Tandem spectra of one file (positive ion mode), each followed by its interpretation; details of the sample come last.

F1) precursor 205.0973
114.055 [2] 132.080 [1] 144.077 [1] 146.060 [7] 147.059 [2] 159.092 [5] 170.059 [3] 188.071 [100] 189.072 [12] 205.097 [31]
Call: [M+H]+, C11H12N2O2, NC(Cc1c[nH]c2ccccc12)C(=O)O, Tryptophan [level 2] Could also be O=C(O)CNCc1c[nH]c2ccccc12. Class: Organoheterocyclic compounds / Indoles and derivatives. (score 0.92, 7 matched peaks). Retention 80 s.
Annotated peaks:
205.097 = precursor
188.071 = C11H10NO2+ loss of NH3
170.059 = C11H8NO+ loss of H2O + NH3
159.092 = C10H11N2+ loss of CH2O2
146.060 = C9H8NO+ loss of C2H5NO
132.080 = C9H10N+ loss of C2H3NO2

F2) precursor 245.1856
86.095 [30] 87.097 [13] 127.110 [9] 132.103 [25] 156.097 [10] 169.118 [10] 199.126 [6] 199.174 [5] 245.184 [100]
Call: Likely formula C12H24N2O3 ([M+H]+, ion C12H25N2O3+). Likely class: Carboxylic acids and derivatives. (p = 0.99). Retention 134 s.
Annotated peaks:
245.184 = precursor
132.103 = C6H14NO2+
127.110 = C8H15O+
86.095 = C5H12N+
Candidates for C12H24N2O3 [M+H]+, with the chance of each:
Leucylleucine, CC(C)CC(N)C(=O)NC(CC(C)C)C(=O)O 21%
other 79%

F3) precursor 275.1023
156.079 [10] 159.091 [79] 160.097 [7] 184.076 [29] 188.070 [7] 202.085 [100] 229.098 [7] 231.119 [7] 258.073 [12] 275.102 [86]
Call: Likely formula C14H14N2O4 ([M+H]+, ion C14H15N2O4+). (p = 0.95). Retention 135 s.
Annotated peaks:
275.102 = precursor
229.098 = C13H13N2O2+ loss of CH2O2
202.085 = C12H12NO2+ loss of C2H3NO2
188.070 = C11H10NO2+ loss of C3H5NO2
184.076 = C12H10NO+ loss of C2H5NO3
159.091 = C10H11N2+
Candidates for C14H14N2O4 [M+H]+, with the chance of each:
CC1(C(=O)O)NC(C(=O)O)Cc2c1[nH]c1ccccc21 31%
O=C(O)CC1NC(C(=O)O)Cc2c1[nH]c1ccccc21 (in silico) 9%
3-(1H-indol-3-yl)-2-(2-oxopropanoylamino)propanoic acid, CC(=O)C(=O)NC(Cc1c[nH]c2ccccc12)C(=O)O (in silico) 3%
other 57%

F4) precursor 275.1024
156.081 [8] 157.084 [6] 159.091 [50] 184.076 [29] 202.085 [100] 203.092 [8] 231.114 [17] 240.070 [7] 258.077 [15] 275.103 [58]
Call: Likely formula C14H14N2O4 ([M+H]+, ion C14H15N2O4+). Likely class: Harmala alkaloids. (p = 0.97). Retention 137 s.
Annotated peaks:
275.103 = precursor
258.077 = C14H12NO4+ loss of NH3
231.114 = C13H15N2O2+ loss of CO2
202.085 = C12H12NO2+ loss of C2H3NO2
184.076 = C12H10NO+ loss of C2H5NO3
159.091 = C10H11N2+
156.081 = C11H10N+
Candidates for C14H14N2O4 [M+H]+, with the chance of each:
CC1(C(=O)O)NC(C(=O)O)Cc2c1[nH]c1ccccc21 23%
O=C(O)CC1NC(C(=O)O)Cc2c1[nH]c1ccccc21 (in silico) 10%
other 67%

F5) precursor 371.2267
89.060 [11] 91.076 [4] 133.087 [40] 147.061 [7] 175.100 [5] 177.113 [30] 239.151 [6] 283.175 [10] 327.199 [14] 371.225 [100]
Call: Ion formula C16H35O9+; adduct and structure open. (p = 0.98). Retention 148 s.
Annotated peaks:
371.225 = precursor
327.199 = C14H31O8+ loss of C2H4O
283.175 = C12H27O7+ loss of C4H8O2
133.087 = C6H13O3+
91.076 = C4H11O2+
89.060 = C4H9O2+

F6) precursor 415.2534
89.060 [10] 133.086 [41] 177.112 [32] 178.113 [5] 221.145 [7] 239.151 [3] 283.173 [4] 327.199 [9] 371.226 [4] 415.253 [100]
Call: C18H38O10, [M+H]+: Nonaethylene glycol or an isomer (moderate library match). C(COCCOCCOCCOCCO)OCCOCCOCCOCCO. Class: Organooxygen compounds. Retention 154 s.
Annotated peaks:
415.253 = precursor
371.226 = C16H35O9+ loss of C2H4O
327.199 = C14H31O8+ loss of C4H8O2
283.173 = C12H27O7+
177.112 = C8H17O4+
133.086 = C6H13O3+
89.060 = C4H9O2+

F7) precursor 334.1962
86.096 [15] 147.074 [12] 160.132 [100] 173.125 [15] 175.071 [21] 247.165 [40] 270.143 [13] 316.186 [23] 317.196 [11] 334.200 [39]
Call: Likely formula C14H27N3O6 ([M+H]+, ion C14H28N3O6+). Likely class: Polypeptides. (p = 0.95). Retention 156 s.
Annotated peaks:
334.200 = precursor
316.186 = C14H26N3O5+ loss of H2O
270.143 = C12H20N3O4+ loss of C2H8O2
247.165 = C11H23N2O4+ loss of C3H5NO2
175.071 = C6H11N2O4+
160.132 = C8H18NO2+
86.096 = C5H12N+
Candidates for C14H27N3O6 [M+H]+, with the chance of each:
CCOC(=O)C(CC(C)C)NC(=O)C(CO)NC(=O)C(N)CO (in silico) 12%
other 88%

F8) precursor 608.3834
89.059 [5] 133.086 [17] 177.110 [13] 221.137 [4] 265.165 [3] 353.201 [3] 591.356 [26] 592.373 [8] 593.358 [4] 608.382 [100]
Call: Best structure, with high confidence: HO-PEG13-OH, OCCOCCOCCOCCOCCOCCOCCOCCOCCOCCOCCOCCOCCO (C26H54O14, [M+NH4]+). Likely class: Organooxygen compounds. (p = 1.00). Retention 176 s.
Annotated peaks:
608.382 = precursor
591.356 = C26H55O14+ loss of NH3
265.165 = C12H25O6+ (*CCOCCOCCOCCOCCOCCO)
221.137 = C10H21O5+ (*CCOCCOCCOCCOCCO)
177.110 = C8H17O4+ (*CCOCCOCCOCCO)
133.086 = C6H13O3+ (*CCOCCOCCO)
89.059 = C4H9O2+ (*CCOCCO)
Candidates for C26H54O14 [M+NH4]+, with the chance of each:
HO-PEG13-OH, OCCOCCOCCOCCOCCOCCOCCOCCOCCOCCOCCOCCOCCO 100%
other 0%

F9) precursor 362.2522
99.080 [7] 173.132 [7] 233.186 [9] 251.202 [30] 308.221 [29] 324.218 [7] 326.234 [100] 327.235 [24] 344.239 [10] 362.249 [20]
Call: Likely formula C18H35NO6 ([M+H]+, ion C18H36NO6+). Likely class: Carboxylic acids and derivatives. (p = 0.94). Retention 190 s.
Annotated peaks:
362.249 = precursor
326.234 = C18H32NO4+ loss of 2 H2O
308.221 = C18H30NO3+ loss of 3 H2O
251.202 = C16H27O2+
173.132 = C13H17+
99.080 = C6H11O+
Candidates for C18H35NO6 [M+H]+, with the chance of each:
O=C(O)CNC(=O)CCCCCCCC(O)C(O)CCCCCCO (in silico) 17%
other 83%

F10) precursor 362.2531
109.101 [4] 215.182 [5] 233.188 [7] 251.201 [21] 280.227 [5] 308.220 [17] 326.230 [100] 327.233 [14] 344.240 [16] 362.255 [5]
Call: Likely formula C18H35NO6 ([M+H]+, ion C18H36NO6+). Likely class: Carboxylic acids and derivatives. (p = 0.97). Retention 196 s.
Annotated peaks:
362.255 = precursor
344.240 = C18H34NO5+ loss of H2O
326.230 = C18H32NO4+ loss of 2 H2O
308.220 = C18H30NO3+ loss of 3 H2O
280.227 = C17H30NO2+ loss of CH6O4
251.201 = C16H27O2+
233.188 = C16H25O+
Candidates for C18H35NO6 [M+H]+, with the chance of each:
O=C(O)CNC(=O)CCCCCCCC(O)C(O)CCCCCCO (in silico) 17%
other 83%

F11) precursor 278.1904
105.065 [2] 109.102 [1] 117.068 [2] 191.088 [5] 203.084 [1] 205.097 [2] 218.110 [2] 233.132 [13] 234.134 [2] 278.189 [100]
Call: Ion formula C20H24N+; adduct and structure open. (p = 1.00). Retention 248 s.
Annotated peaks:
278.189 = precursor
233.132 = C18H17+ loss of C2H7N
109.102 = C8H13+

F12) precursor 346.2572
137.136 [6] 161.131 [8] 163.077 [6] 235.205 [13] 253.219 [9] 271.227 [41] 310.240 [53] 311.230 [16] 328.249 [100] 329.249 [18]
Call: Likely formula C18H35NO5 ([M+H]+, ion C18H36NO5+). Likely class: Carboxylic acids and derivatives. (p = 0.93). Retention 264 s.
Annotated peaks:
328.249 = C18H34NO4+ loss of H2O
310.240 = C18H32NO3+ loss of 2 H2O
271.227 = C16H31O3+ loss of C2H5NO2
235.205 = C16H27O+
Candidates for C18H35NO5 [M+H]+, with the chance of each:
CCCCCCC(O)C(O)CCCCCCCC(=O)NCC(=O)O (in silico) 5%
O=C(O)CNC(=O)CCCCCCCC(O)CCCCCCCO (in silico) 4%
O=C(O)CNC(=O)CCCCCCCCC(O)CCCCCCO (in silico) 4%
other 87%

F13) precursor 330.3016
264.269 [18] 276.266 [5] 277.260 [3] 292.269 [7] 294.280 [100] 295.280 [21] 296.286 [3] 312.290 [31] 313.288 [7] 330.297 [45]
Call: Likely formula C19H39NO3 ([M+H]+, ion C19H40NO3+). (p = 0.94). Retention 305 s.
Annotated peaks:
330.297 = precursor
312.290 = C19H38NO2+ loss of H2O
294.280 = C19H36NO+ loss of 2 H2O
276.266 = C19H34N+ loss of 3 H2O
264.269 = C18H34N+ loss of CH6O3

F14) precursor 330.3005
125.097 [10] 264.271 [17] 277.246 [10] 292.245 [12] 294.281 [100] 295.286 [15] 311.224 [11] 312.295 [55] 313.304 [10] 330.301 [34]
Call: Ion formula C19H40NO3+; adduct and structure open. (p = 0.92). Retention 306 s.
Annotated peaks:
330.301 = precursor
294.281 = C19H36NO+ loss of 2 H2O
125.097 = C8H13O+

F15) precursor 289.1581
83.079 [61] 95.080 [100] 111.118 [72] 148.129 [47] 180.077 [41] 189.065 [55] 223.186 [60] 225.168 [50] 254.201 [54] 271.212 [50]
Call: Unknown. Retention 332 s.

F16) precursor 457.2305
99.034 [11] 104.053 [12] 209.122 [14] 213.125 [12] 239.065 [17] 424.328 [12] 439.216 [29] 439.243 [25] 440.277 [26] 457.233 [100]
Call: No annotation. Retention 332 s.

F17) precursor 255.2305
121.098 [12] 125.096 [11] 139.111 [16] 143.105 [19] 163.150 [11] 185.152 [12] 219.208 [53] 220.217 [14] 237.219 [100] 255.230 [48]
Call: Ion formula C16H31O2+; adduct and structure open. (p = 0.99). Retention 358 s.
Annotated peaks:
255.230 = precursor
237.219 = C16H29O+ loss of H2O
185.152 = C11H21O2+ loss of C5H10
143.105 = C8H15O2+
139.111 = C9H15O+
125.096 = C8H13O+

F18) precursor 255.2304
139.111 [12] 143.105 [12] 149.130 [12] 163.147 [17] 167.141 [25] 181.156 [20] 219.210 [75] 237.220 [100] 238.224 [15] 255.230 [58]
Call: Ion formula C16H31O2+; adduct and structure open. (p = 1.00). Retention 360 s.
Annotated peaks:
255.230 = precursor
237.220 = C16H29O+ loss of H2O
219.210 = C16H27+ loss of 2 H2O
143.105 = C8H15O2+
139.111 = C9H15O+

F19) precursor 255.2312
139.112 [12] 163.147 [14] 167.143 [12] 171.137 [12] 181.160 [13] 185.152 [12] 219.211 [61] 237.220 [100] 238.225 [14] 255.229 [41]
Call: Ion formula C16H31O2+; adduct and structure open. (p = 1.00). Retention 365 s.
Annotated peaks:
255.229 = precursor
237.220 = C16H29O+ loss of H2O
219.211 = C16H27+ loss of 2 H2O
185.152 = C11H21O2+ loss of C5H10
181.160 = C12H21O+ loss of C4H10O
171.137 = C10H19O2+ loss of C6H12
167.143 = C11H19O+ loss of C5H12O
139.112 = C9H15O+

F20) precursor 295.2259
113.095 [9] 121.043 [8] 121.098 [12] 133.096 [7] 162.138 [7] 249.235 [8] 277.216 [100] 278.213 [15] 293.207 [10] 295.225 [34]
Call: Ion formula C18H31O3+; adduct and structure open. Likely class: Fatty Acyls. (p = 1.00). Retention 370 s.
Annotated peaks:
295.225 = precursor
277.216 = C18H29O2+ loss of H2O
113.095 = C7H13O+

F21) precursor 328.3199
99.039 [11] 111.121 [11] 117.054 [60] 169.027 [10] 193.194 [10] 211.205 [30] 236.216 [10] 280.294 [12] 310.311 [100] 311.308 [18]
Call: Ion formula C20H42NO2+; adduct and structure open. (p = 0.98). Retention 373 s.
Annotated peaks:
310.311 = C20H40NO+ loss of H2O
211.205 = C14H27O+
Candidates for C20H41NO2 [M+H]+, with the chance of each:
N,N-Dimethylsphingosine, CCCCCCCCCCCCCC=CC(O)C(CO)N(C)C 14%
2-aminoicosanoic acid, CCCCCCCCCCCCCCCCCCC(N)C(=O)O 9%
6-(tetradecylamino)hexanoic acid, CCCCCCCCCCCCCCNCCCCCC(=O)O 7%
other 70%

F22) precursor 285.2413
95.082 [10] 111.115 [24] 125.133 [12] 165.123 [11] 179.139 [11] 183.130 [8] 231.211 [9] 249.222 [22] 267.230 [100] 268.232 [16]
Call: Ion formula C17H33O3+; adduct and structure open. (p = 0.98). Retention 373 s.
Annotated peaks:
267.230 = C17H31O2+ loss of H2O
249.222 = C17H29O+ loss of 2 H2O
231.211 = C17H27+ loss of 3 H2O
125.133 = C9H17+

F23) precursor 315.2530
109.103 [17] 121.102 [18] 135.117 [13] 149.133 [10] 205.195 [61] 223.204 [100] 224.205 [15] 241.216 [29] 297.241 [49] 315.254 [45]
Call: Ion formula C18H35O4+; adduct and structure open. Likely class: Glycerolipids. (p = 1.00). Retention 384 s.
Annotated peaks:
315.254 = precursor
297.241 = C18H33O3+ loss of H2O
241.216 = C15H29O2+ loss of C3H6O2
223.204 = C15H27O+ loss of C3H8O3
205.195 = C15H25+
149.133 = C11H17+
135.117 = C10H15+

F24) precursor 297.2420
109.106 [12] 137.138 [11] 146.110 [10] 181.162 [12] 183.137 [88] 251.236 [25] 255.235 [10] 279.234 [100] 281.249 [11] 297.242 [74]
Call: Ion formula C18H33O3+; adduct and structure open. (p = 0.99). Retention 385 s.
Annotated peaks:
297.242 = precursor
279.234 = C18H31O2+ loss of H2O
251.236 = C17H31O+ loss of CH2O2
183.137 = C11H19O2+

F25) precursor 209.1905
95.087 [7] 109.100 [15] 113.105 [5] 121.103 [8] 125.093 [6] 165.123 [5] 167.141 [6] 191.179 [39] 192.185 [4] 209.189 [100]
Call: Ion formula C14H25O+; adduct and structure open. (p = 1.00). Retention 391 s.
Annotated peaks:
209.189 = precursor
191.179 = C14H23+ loss of H2O
109.100 = C8H13+
95.087 = C7H11+

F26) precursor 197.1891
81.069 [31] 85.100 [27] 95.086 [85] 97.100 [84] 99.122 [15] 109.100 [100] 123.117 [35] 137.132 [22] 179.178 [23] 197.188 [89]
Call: Ion formula C13H25O+; adduct and structure open. (p = 1.00). Retention 399 s.
Annotated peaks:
197.188 = precursor
179.178 = C13H23+ loss of H2O
137.132 = C10H17+ loss of C3H8O
123.117 = C9H15+ loss of C4H10O
109.100 = C8H13+ loss of C5H12O
97.100 = C7H13+
95.086 = C7H11+
85.100 = C6H13+
81.069 = C6H9+

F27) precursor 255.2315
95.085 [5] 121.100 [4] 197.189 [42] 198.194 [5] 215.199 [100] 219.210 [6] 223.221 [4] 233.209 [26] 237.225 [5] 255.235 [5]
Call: Ion formula C16H31O2+; adduct and structure open. (p = 0.99). Retention 401 s.
Annotated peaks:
219.210 = C16H27+ loss of 2 H2O
215.199 = C13H27O2+ loss of C3H4
197.189 = C13H25O+ loss of C3H6O
95.085 = C7H11+

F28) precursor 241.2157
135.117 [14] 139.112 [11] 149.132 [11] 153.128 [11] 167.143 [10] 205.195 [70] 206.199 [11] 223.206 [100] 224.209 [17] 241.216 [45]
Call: Likely formula C15H28O2 ([M+H]+, ion C15H29O2+). (p = 0.94). Retention 413 s.
Annotated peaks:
241.216 = precursor
223.206 = C15H27O+ loss of H2O
205.195 = C15H25+ loss of 2 H2O
167.143 = C11H19O+ loss of C4H10O
153.128 = C10H17O+ loss of C5H12O
139.112 = C9H15O+

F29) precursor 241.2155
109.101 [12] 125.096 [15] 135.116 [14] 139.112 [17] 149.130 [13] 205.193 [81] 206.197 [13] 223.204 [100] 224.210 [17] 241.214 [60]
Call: Likely formula C15H28O2 ([M+H]+, ion C15H29O2+). (p = 0.94). Retention 415 s.
Annotated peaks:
241.214 = precursor
223.204 = C15H27O+ loss of H2O
205.193 = C15H25+ loss of 2 H2O
139.112 = C9H15O+
125.096 = C8H13O+
109.101 = C8H13+

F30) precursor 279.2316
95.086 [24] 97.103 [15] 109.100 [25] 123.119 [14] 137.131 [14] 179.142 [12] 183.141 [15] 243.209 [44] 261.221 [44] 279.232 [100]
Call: Ion formula C18H31O2+; adduct and structure open. (p = 1.00). Retention 424 s.
Annotated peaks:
279.232 = precursor
261.221 = C18H29O+ loss of H2O
243.209 = C18H27+ loss of 2 H2O
179.142 = C12H19O+
109.100 = C8H13+
95.086 = C7H11+

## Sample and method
Sample origin: Homo sapiens
Mass spectrometer: maXis
Preparation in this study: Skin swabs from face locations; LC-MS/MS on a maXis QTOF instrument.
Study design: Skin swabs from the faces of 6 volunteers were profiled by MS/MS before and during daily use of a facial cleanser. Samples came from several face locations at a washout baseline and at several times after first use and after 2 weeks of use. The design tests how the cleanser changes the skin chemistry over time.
Time: day 14, 88 hours after use
Treatment: Colgate facial cleanser
Material: facial skin swab
Dataset: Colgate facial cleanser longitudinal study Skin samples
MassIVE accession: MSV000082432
